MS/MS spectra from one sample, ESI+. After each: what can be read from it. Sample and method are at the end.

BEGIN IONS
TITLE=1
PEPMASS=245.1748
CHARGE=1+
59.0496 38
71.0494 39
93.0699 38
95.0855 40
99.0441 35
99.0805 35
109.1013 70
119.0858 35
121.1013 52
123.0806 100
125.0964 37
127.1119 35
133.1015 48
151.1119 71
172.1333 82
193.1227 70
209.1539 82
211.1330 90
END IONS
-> Assigned ions: 211.1330 C12H19O3+, 209.1539 C13H21O2+, 123.0806 C8H11O+. Likely formula C13H24O4 ([M+H]+, ion C13H25O4+). Confidence 0.93. Eluted at 2.7 min.

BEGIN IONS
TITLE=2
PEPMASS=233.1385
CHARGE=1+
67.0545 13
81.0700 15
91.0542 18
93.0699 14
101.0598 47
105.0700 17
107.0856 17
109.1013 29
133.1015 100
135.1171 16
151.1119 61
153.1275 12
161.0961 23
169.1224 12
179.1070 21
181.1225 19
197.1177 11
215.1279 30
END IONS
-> Likely formula C11H20O5 ([M+H]+, ion C11H21O5+). Confidence 0.94. Eluted at 3.0 min.
Candidates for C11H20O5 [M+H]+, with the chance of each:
- 3-hydroxyundecanedioic acid, O=C(O)CCCCCCCC(O)CC(=O)O, p=0.23
- not listed, p=0.77

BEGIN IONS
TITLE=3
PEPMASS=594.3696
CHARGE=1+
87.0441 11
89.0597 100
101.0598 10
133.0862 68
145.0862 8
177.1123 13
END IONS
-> Peaks explained: 177.1123 C8H17O4+, 133.0862 C6H13O3+, 89.0597 C4H9O2+. Likely formula C25H52O14 ([M+NH4]+, ion C25H56NO14+). Likely class: Glycerolipids. Confidence 0.97. Eluted at 2.6 min.
Candidates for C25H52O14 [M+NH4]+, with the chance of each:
- OCCOCCOCCOCCOCCOCCOCC(O)COCCOCCOCCOCCOCCO (in silico), p=0.07
- OCCOCCOCCOCCOCCOCCOCCOCCOCCOCCOCCOCC(O)CO (in silico), p=0.05
- COC(O)COCCOCCOCCOCCOCCOCCOCCOCCOCCOCCOCCO, p=0.04
- OCCOCCOCCOCCOCCOCCOCCOCC(O)COCCOCCOCCOCCO (in silico), p=0.03
- not listed, p=0.81

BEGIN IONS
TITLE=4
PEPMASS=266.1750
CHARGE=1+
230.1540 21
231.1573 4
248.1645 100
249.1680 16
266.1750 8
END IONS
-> Main product ions: 248.1645 C15H22NO2+, 230.1540 C15H20NO+. Composition C15H24NO3+; not identified further. Confidence 0.99. Eluted at 2.6 min.

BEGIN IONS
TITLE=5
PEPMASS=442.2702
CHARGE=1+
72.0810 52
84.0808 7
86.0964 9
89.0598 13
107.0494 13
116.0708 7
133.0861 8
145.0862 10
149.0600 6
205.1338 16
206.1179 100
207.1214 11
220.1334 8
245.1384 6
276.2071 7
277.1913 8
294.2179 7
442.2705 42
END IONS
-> Assigned ions: 206.1179 C12H16NO2+, 72.0810 C4H10N+. Likely formula C25H35N3O4 ([M+H]+, ion C25H36N3O4+). Likely class: Phenols. Confidence 0.92. Eluted at 2.7 min.
Candidates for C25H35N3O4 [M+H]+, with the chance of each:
- NCCCCN(CCCNC(=O)CCc1ccc(O)cc1)C(=O)CCc1ccc(O)cc1 (in silico), p=0.17
- O=C(CCc1ccc(O)cc1)NCCCCNCCCNC(=O)CCc1ccc(O)cc1 (in silico), p=0.03
- not listed, p=0.80

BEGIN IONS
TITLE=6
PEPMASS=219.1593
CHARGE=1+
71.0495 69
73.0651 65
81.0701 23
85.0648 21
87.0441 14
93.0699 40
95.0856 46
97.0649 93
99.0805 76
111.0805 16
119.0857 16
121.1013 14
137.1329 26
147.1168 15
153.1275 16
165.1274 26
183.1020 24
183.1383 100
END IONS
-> Fragment formulas: 183.1383 C11H19O2+, 99.0805 C6H11O+, 97.0649 C6H9O+, 71.0495 C4H7O+. Likely formula C11H22O4 ([M+H]+, ion C11H23O4+). Confidence 0.93. Eluted at 2.3 min.

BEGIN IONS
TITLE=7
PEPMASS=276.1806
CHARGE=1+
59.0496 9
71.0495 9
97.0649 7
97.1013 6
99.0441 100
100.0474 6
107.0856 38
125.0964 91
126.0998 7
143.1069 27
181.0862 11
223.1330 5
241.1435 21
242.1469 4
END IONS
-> Fragments: 241.1435 C13H21O4+, 181.0862 C10H13O3+, 143.1069 C8H15O2+, 125.0964 C8H13O+, 107.0856 C8H11+, 99.0441 C5H7O2+. Likely formula C13H22O5 ([M+NH4]+, ion C13H26NO5+). Confidence 0.99. Eluted at 2.7 min.

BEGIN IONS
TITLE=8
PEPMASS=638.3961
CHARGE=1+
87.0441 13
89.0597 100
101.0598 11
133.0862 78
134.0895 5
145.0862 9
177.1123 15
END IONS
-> Peaks explained: 133.0862 C6H13O3+, 89.0597 C4H9O2+. Likely formula C27H56O15 ([M+NH4]+, ion C27H60NO15+). Likely class: Glycerolipids. Confidence 0.96. Eluted at 2.7 min.
Candidates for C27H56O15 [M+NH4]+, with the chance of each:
- OCCOCCOCCOCCOCCOCCOCCOCCOCCOCCOCCOCOCCOCCO, p=0.11
- OCCOCCOCCOCCOCCOCCOCC(O)COCCOCCOCCOCCOCCOCCO (in silico), p=0.10
- not listed, p=0.79

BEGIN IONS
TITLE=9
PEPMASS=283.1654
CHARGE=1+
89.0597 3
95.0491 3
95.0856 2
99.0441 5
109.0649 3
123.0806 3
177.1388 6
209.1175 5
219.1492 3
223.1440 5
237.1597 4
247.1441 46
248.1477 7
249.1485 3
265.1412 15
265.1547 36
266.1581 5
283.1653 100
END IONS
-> Main product ions: 265.1547 C14H21N2O3+, 247.1441 C14H19N2O2+, 177.1388 C11H17N2+, 99.0441 C5H7O2+. Composition C14H23N2O4+; not identified further. Confidence 0.99. Eluted at 2.4 min.

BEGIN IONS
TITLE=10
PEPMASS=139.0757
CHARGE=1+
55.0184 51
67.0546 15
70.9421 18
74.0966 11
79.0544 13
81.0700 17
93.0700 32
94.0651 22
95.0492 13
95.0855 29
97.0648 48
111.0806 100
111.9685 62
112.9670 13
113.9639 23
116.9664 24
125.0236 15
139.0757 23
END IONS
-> Fragment formulas: 111.0806 C7H11O+, 97.0648 C6H9O+, 55.0184 C3H3O+. Composition C8H11O2+; not identified further. Confidence 0.93. Eluted at 2.3 min.

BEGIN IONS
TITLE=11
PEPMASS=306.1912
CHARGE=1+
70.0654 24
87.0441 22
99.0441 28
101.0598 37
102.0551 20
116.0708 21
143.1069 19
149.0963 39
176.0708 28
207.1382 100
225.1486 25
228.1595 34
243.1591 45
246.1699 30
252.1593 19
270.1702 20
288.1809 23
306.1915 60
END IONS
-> Ion formula probably C14H28NO6+. Confidence 0.61. Eluted at 2.3 min.

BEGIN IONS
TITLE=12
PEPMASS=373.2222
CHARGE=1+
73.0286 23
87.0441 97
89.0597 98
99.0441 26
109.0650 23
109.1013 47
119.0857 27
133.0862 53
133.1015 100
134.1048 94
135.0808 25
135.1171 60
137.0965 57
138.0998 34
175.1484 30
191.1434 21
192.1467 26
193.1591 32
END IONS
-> Main product ions: 135.1171 C10H15+, 133.1015 C10H13+, 89.0597 C4H9O2+, 87.0441 C4H7O2+. Likely formula C19H32O7 ([M+H]+, ion C19H33O7+). Confidence 0.91. Eluted at 2.9 min.

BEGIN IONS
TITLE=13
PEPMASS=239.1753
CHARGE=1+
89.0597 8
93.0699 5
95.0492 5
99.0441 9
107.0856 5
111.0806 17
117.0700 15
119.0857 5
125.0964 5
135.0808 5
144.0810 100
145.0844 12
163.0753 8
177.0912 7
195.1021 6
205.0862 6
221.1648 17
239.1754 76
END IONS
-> Fragment formulas: 221.1648 C13H21N2O+, 144.0810 C10H10N+, 135.0808 C9H11O+, 117.0700 C9H9+, 111.0806 C7H11O+, 99.0441 C5H7O2+. Ion formula probably C13H23N2O2+. Confidence 0.76. Eluted at 2.5 min.

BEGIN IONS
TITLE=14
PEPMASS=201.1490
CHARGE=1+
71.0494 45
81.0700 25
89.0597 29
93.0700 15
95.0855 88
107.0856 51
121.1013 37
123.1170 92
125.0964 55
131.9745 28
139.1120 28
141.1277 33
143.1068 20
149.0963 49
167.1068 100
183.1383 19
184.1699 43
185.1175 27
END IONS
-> Assigned ions: 167.1068 C10H15O2+, 149.0963 C10H13O+, 125.0964 C8H13O+, 123.1170 C9H15+, 107.0856 C8H11+, 95.0855 C7H11+. Likely formula C11H20O3 ([M+H]+, ion C11H21O3+). Confidence 0.90. Eluted at 2.9 min.

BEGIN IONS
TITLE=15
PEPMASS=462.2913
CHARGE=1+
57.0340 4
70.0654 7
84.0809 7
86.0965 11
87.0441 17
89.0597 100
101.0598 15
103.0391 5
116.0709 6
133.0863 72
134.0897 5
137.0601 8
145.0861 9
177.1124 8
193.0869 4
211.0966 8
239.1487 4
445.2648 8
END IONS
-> Main product ions: 177.1124 C8H17O4+, 145.0861 C7H13O3+, 133.0863 C6H13O3+, 101.0598 C5H9O2+, 89.0597 C4H9O2+, 87.0441 C4H7O2+. Likely formula C19H40O11 ([M+NH4]+, ion C19H44NO11+). Likely class: Glycerolipids. Confidence 0.95. Eluted at 2.4 min.
Candidates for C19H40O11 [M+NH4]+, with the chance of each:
- OCCOCCOCCOCCOCC(O)COCCOCCOCCOCCO (in silico), p=0.06
- OCCOCCOCCOCCOCCOCC(O)COCCOCCOCCO (in silico), p=0.05
- not listed, p=0.89

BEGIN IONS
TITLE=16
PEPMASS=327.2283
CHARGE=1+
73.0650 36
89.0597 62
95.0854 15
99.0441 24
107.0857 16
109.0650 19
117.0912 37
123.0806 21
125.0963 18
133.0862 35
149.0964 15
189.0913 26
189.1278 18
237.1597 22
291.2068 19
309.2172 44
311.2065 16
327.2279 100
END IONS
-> Ion formula probably C17H31N2O4+. This ion alone may not settle the call. Confidence 0.56. Eluted at 2.6 min.

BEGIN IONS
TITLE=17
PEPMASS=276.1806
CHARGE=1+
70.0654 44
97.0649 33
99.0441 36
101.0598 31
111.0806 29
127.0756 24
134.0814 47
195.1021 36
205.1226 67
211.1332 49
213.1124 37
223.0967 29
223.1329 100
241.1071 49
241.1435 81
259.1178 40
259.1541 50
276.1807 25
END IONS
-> Peaks explained: 259.1541 C13H23O5+, 241.1435 C13H21O4+, 223.1329 C13H19O3+, 205.1226 C13H17O2+. Composition C13H26NO5+; not identified further. Confidence 1.00. Eluted at 2.3 min.

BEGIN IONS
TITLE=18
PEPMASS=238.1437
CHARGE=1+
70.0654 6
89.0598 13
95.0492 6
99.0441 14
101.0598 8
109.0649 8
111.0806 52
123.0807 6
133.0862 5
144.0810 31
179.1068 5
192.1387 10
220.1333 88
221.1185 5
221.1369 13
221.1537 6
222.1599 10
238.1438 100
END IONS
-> Fragments: 220.1333 C13H18NO2+, 144.0810 C10H10N+, 111.0806 C7H11O+. Composition C13H20NO3+; not identified further. Confidence 0.98. Eluted at 2.6 min.

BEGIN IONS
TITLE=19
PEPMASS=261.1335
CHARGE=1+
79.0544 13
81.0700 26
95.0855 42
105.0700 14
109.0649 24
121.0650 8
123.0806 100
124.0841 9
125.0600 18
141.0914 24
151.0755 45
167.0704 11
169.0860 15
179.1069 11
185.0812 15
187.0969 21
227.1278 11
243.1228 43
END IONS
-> Main product ions: 243.1228 C12H19O5+, 151.0755 C9H11O2+, 123.0806 C8H11O+. Likely formula C12H20O6 ([M+H]+, ion C12H21O6+). Confidence 0.81. Eluted at 2.4 min.

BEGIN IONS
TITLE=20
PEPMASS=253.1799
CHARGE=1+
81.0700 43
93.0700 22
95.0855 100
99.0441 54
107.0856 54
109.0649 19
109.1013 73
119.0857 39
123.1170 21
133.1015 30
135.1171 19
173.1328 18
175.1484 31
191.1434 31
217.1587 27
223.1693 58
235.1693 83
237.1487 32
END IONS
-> Fragments: 235.1693 C15H23O2+, 95.0855 C7H11+. Likely formula C15H24O3 ([M+H]+, ion C15H25O3+). Confidence 0.86. Eluted at 2.5 min.

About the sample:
Organism: Homo sapiens
MS platform: Q Exactive
Study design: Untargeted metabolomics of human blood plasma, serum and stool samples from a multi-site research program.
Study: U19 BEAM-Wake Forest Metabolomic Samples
Tags: Serum, Plasma, Fecal
